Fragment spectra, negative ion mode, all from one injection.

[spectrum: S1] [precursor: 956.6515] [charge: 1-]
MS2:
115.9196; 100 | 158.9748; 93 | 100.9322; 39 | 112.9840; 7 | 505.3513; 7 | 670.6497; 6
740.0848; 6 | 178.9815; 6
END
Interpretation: Not annotated. tR 12.6 min. Energy setting: 25.

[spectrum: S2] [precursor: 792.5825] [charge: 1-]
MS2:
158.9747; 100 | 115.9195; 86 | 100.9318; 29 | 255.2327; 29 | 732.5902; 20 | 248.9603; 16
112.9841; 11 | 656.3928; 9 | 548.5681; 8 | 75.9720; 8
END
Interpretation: Not annotated. tR 12.4 min. Energy setting: 25.

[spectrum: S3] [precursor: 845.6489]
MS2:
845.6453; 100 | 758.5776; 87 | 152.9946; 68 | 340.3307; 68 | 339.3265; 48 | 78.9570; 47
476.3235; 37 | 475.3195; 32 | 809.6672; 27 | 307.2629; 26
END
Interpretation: Unknown. tR 11.9 min. Energy setting: 25.

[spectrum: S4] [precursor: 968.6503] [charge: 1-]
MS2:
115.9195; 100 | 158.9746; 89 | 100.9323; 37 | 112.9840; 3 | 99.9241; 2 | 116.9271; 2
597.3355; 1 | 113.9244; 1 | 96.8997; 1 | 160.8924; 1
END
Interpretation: No annotation. tR 11.9 min. Energy setting: 25.

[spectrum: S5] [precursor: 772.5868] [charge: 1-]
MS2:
281.2486; 100 C18H33O2- | 309.2802; 40 C20H37O2- | 311.2957; 33 C20H39O2- | 772.5856; 27 precursor | 283.2642; 13 C18H35O2- | 253.2168; 5 C16H29O2-
140.0112; 5 C2H7NO4P- | 508.3427; 5 | 337.3109; 4 | 255.2325; 3
END
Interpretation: Lipid: PE 38:1 (C43H84NO8P, [M-H]-). tR 12.0 min. Energy setting: 25.

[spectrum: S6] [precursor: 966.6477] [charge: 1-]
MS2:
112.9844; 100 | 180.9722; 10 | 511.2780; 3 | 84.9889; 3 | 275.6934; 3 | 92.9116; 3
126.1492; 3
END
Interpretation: Not annotated. tR 12.4 min. Energy setting: 25.

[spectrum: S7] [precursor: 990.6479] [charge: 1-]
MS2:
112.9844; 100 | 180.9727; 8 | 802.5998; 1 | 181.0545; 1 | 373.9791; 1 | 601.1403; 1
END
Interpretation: Unknown. tR 11.9 min. Energy setting: 25.

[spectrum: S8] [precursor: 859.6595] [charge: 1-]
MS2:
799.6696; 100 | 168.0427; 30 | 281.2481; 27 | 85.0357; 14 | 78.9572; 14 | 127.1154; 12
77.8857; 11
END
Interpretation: No confident match or formula. tR 12.6 min. Energy setting: 25.

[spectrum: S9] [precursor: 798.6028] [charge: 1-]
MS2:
281.2487; 100 C18H33O2- | 337.3114; 40 C22H41O2- | 798.6001; 20 precursor | 253.2173; 8 C16H29O2- | 309.2800; 5 C20H37O2- | 335.2968; 4
365.3436; 3 | 196.0381; 3 | 140.0106; 3 | 534.3575; 3
END
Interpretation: Head-group and chain ions give phosphatidylethanolamine: PE 18:1_22:1, C45H86NO8P, [M-H]-. tR 12.1 min. Energy setting: 25.

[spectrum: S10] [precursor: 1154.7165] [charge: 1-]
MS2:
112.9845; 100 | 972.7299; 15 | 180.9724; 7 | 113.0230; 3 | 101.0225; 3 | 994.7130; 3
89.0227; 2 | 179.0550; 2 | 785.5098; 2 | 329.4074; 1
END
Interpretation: No annotation. tR 12.6 min. Energy setting: 25.

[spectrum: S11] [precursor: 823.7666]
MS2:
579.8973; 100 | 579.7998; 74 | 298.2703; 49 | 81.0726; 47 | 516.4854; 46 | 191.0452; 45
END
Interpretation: Not annotated. tR 12.7 min. Energy setting: 25.

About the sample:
Organism: Homo sapiens
Mass spectrometer: Thermo Q Exactive Orbitrap
This injection: extract: methanol-chloroform lipid extraction; material: renal cancer cells; medium: DMEM with 10% fetal bovine serum; genotype: STBD1 knockdown (shSTBD1); strain: RCC4; method: negative ion mode
Title: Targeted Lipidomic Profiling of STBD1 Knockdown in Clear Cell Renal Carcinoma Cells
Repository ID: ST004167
